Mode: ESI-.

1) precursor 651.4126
# 60-100%
471.349 [C30H47O4-]
# 5-25%
179.056 [C6H11O6-]	101.024 [C4H5O3-]	89.025 [C3H5O3-]	71.014 [C3H3O2-]	61.988	59.014 [C2H3O2-]
Annotation: Composition C36H59O10-; not identified further. Collision energy 27.5.

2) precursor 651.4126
# 60-100%
471.348 [C30H47O4-]
# 5-25%
101.024 [C4H5O3-]	89.024 [C3H5O3-]	71.014 [C3H3O2-]	61.988	59.014 [C2H3O2-]
# 0-5%
179.056 [C6H11O6-]
Annotation: Composition C36H59O10-; not identified further. Collision energy 27.5.

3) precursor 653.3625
# 60-100%
617.386 [C39H53O6-]	145.030 [C9H5O2-]
# 5-25%
119.050 [C8H7O-]	117.035 [C8H5O-]
Annotation: C39H54ClO6-; most likely C39H54O6 as [M+Cl]-. No structure assigned. Collision energy 27.5.
Structure candidates for C39H54O6 [M+Cl]-, most likely first: CC1CCC2(C(=O)O)CCC3(C)C(=CCC4C5(C)CC(O)C(OC(=O)C=Cc6ccc(O)cc6)C(C)(C)C5CCC43C)C2C1C: 0.08 | 3-O-E-p-coumaroyl alphitolic acid, C=C(C)C1CCC2(C(=O)O)CCC3(C)C(CCC4C5(C)CC(O)C(OC(=O)C=Cc6ccc(O)cc6)C(C)(C)C5CCC43C)C12: 0.06 | 2-O-E-p-coumaroyl alphitolic acid, C=C(C)C1CCC2(C(=O)O)CCC3(C)C(CCC4C5(C)CC(OC(=O)C=Cc6ccc(O)cc6)C(O)C(C)(C)C5CCC43C)C12: 0.05 | CC1CC(C(=O)O)C2CCC3(C)C(=CCC4C5(C)CC(O)C(OC(=O)C=Cc6ccc(O)cc6)C(C)(C)C5CCC43C)C2C1C: 0.04 | other: 0.77

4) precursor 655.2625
# 60-100%
121.030 [C7H5O2-]
# 25-60%
135.045 [C8H7O2-]
# 5-25%
209.119 [C12H17O3-]	167.107 [C10H15O2-]	163.040 [C9H7O3-]	125.025 [C6H5O3-]	113.024 [C5H5O3-]	101.025 [C4H5O3-]	71.014 [C3H3O2-]	61.988	59.014 [C2H3O2-]
Annotation: Precursor ion composition C35H38F3N2O7-; no structure assigned. Collision energy 27.5.

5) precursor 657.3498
# 60-100%
657.350 [C33H53O13- (precursor)]	211.135 [C12H19O3-]	183.139 [C11H19O2-]
# 5-25%
101.025 [C4H5O3-]	71.014 [C3H3O2-]	59.014 [C2H3O2-]
# 0-5%
165.128 [C11H17O-]	113.025 [C5H5O3-]
Annotation: C33H53O13-; most likely C33H54O13 as [M-H]-. No structure assigned. Collision energy 27.5.

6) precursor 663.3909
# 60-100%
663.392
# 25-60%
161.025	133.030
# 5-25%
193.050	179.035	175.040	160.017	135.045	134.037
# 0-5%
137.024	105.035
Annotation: No annotation. Collision energy 27.5.

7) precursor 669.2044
# 60-100%
223.062 [C11H11O5-]
# 25-60%
208.038 [C10H8O5-•]	193.014 [C9H5O5-]	164.048 [C9H8O3-•]	149.025 [C8H5O3-]
# 5-25%
385.115 [C17H21O10-]	179.072 [C10H11O3-]	163.040 [C9H7O3-]	152.012	135.045 [C8H7O2-]	121.029 [C7H5O2-]	71.014 [C3H3O2-]	59.014 [C2H3O2-]
# 0-5%
191.056 [C7H11O6-]	137.025 [C7H5O3-]	135.030 [C4H7O5-]	89.025 [C3H5O3-]
Annotation: C30H37O17-; most likely C30H38O17 as [M-H]-. No structure assigned. Collision energy 27.5.

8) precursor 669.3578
# 60-100%
633.382 [C39H53O7-]
# 25-60%
145.030 [C9H5O2-]
# 5-25%
163.040 [C9H7O3-]	119.050 [C8H7O-]	117.035 [C8H5O-]
# 0-5%
92.101
Annotation: C39H54ClO7-; most likely C39H54O7 as [M+Cl]-. No structure assigned. Collision energy 27.5.
Structure candidates for C39H54O7 [M+Cl]-, most likely first: 3-O-trans-p-coumaroyltormentic acid, CC1CCC2(C(=O)O)CCC3(C)C(=CCC4C5(C)CC(O)C(OC(=O)C=Cc6ccc(O)cc6)C(C)(C)C5CCC43C)C2C1(C)O: 0.10 | 3-O-Coumaroylarjunolic acid, CC1(C)CCC2(C(=O)O)CCC3(C)C(=CCC4C5(C)CC(O)C(OC(=O)C=Cc6ccc(O)cc6)C(C)(CO)C5CCC43C)C2C1: 0.06 | 3-O-Coumaroylasiatic acid, CC1CCC2(C(=O)O)CCC3(C)C(=CCC4C5(C)CC(O)C(OC(=O)C=Cc6ccc(O)cc6)C(C)(CO)C5CCC43C)C2C1C: 0.06 | other: 0.78

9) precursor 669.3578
# 60-100%
633.382 [C39H53O7-]
# 25-60%
145.030 [C9H5O2-]
# 5-25%
163.040 [C9H7O3-]	119.050 [C8H7O-]	117.035 [C8H5O-]
# 0-5%
92.101
Annotation: C39H54ClO7-; most likely C39H54O7 as [M+Cl]-. No structure assigned. Collision energy 27.5.
Structure candidates for C39H54O7 [M+Cl]-, most likely first: 3-O-trans-p-coumaroyltormentic acid, CC1CCC2(C(=O)O)CCC3(C)C(=CCC4C5(C)CC(O)C(OC(=O)C=Cc6ccc(O)cc6)C(C)(C)C5CCC43C)C2C1(C)O: 0.10 | 3-O-Coumaroylarjunolic acid, CC1(C)CCC2(C(=O)O)CCC3(C)C(=CCC4C5(C)CC(O)C(OC(=O)C=Cc6ccc(O)cc6)C(C)(CO)C5CCC43C)C2C1: 0.06 | 3-O-Coumaroylasiatic acid, CC1CCC2(C(=O)O)CCC3(C)C(=CCC4C5(C)CC(O)C(OC(=O)C=Cc6ccc(O)cc6)C(C)(CO)C5CCC43C)C2C1C: 0.06 | other: 0.78

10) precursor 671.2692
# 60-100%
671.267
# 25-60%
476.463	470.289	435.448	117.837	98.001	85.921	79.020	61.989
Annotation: Not annotated. Collision energy 27.5.

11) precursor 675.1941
# 60-100%
191.056 [C7H11O6-]
# 5-25%
675.194 [C32H35O16- (precursor)]	327.088 [C18H15O6-]	173.046 [C7H9O5-]	93.035 [C6H5O-]	85.030 [C4H5O2-]
# 0-5%
265.087 [C17H13O3-]	87.009 [C3H3O3-]
Annotation: C32H35O16-; most likely C32H36O16 as [M-H]-. No structure assigned. Collision energy 27.5.
Structure candidates for C32H36O16 [M-H]-, most likely first: O=C(OC1CC(O)(C(=O)O)CC(O)C1O)C1C(c2ccc(O)cc2)C(C(=O)OC2CC(O)(C(=O)O)CC(O)C2O)C1c1ccc(O)cc1 (in silico): 0.15 | other: 0.85

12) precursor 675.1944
# 60-100%
191.056 [C7H11O6-]
# 5-25%
675.194 [C32H35O16- (precursor)]	173.046 [C7H9O5-]	163.040 [C9H7O3-]	119.050 [C8H7O-]	93.035 [C6H5O-]	85.030 [C4H5O2-]
# 0-5%
327.088 [C18H15O6-]
Annotation: C32H35O16-; most likely C32H36O16 as [M-H]-. No structure assigned. Collision energy 27.5.
Structure candidates for C32H36O16 [M-H]-, most likely first: O=C(OC1CC(O)(C(=O)O)CC(O)C1O)C1C(c2ccc(O)cc2)C(C(=O)OC2CC(O)(C(=O)O)CC(O)C2O)C1c1ccc(O)cc1 (in silico): 0.15 | other: 0.85

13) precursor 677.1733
# 60-100%
677.169 [C31H33O17- (precursor)]	285.041 [C15H9O6-]	284.033 [C15H8O6-•]	255.030
# 25-60%
227.035 [C13H7O4-]
# 5-25%
635.165 [C29H31O16-]	283.025	257.046 [C14H9O5-]	229.051 [C13H9O4-]	221.082 [C12H13O4-]	211.040 [C13H7O3-]	187.040 [C11H7O3-]	121.030 [C7H5O2-]	101.025 [C4H5O3-]	93.035 [C6H5O-]	89.025 [C3H5O3-]	71.014 [C3H3O2-]	59.014 [C2H3O2-]
Annotation: C31H33O17-; most likely C31H34O17 as [M-H]-. No structure assigned. Collision energy 27.5.

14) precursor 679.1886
# 60-100%
191.056 [C7H11O6-]
# 5-25%
353.089 [C16H17O9-]	85.030 [C4H5O2-]
# 0-5%
93.035 [C6H5O-]
Annotation: C31H35O17-; most likely C31H36O17 as [M-H]-. No structure assigned. Class: Organooxygen compounds. Collision energy 27.5.

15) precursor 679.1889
# 60-100%
191.056 [C7H11O6-]
# 5-25%
353.088 [C16H17O9-]	85.030 [C4H5O2-]
Annotation: C31H35O17-; most likely C31H36O17 as [M-H]-. No structure assigned. Collision energy 27.5.

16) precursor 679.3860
# 60-100%
679.386 [C40H55O9- (precursor)]
# 25-60%
161.024 [C9H5O3-]	134.037 [C8H6O2-•]
# 5-25%
193.051 [C10H9O4-]	179.035 [C9H7O4-]	175.041 [C10H7O3-]	160.017	135.045 [C8H7O2-]	133.030 [C8H5O2-]
# 0-5%
555.851	471.347 [C30H47O4-]	178.028	165.019 [C8H5O4-]	149.060 [C9H9O2-]	137.024 [C7H5O3-]	132.022	121.030 [C7H5O2-]	59.014 [C2H3O2-]
Annotation: C40H55O9-; most likely C40H56O9 as [M-H]-. No structure assigned. Collision energy 27.5.

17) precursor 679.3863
# 60-100%
679.386 [C40H55O9- (precursor)]
# 25-60%
161.024 [C9H5O3-]	135.045 [C8H7O2-]	134.038 [C8H6O2-•]
# 5-25%
193.051 [C10H9O4-]	179.036 [C9H7O4-]	175.040 [C10H7O3-]	160.017	133.029 [C8H5O2-]	59.014 [C2H3O2-]
# 0-5%
366.038	203.897	149.061 [C9H9O2-]	132.022	121.030 [C7H5O2-]	105.036	82.954	61.989
Annotation: C40H55O9-; most likely C40H56O9 as [M-H]-. No structure assigned. Collision energy 27.5.

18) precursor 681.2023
# 60-100%
191.056 [C7H11O6-]
# 5-25%
353.089 [C16H17O9-]	85.030 [C4H5O2-]
# 0-5%
293.124 [C12H21O8-]	93.035 [C6H5O-]
Annotation: Best ion formula, uncertain: C31H37O17-. Collision energy 27.5.

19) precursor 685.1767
# 60-100%
685.181 [C33H33O16- (precursor)]	152.012 [C7H4O4-•]	121.030 [C7H5O2-]	108.022 [C6H4O2-•]
# 25-60%
153.020 [C7H5O4-]	137.025 [C7H5O3-]	109.030 [C6H5O2-]	93.035 [C6H5O-]
# 5-25%
207.103 [C12H15O3-]	197.119 [C11H17O3-]	135.045 [C8H7O2-]	85.030 [C4H5O2-]	71.014 [C3H3O2-]	59.014 [C2H3O2-]
# 0-5%
649.216	99.009 [C4H3O3-]
Annotation: C33H33O16-; most likely C33H34O16 as [M-H]-. No structure assigned. Collision energy 27.5.

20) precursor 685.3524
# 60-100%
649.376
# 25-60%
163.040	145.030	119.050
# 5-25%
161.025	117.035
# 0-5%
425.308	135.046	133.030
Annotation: Unknown. Collision energy 27.5.

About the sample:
Species named by the depositors: Prunus persica
Acquired on: Q Exactive
Dataset: Reference metabolome of Prunus persica, several tissues, redundant spectra removed
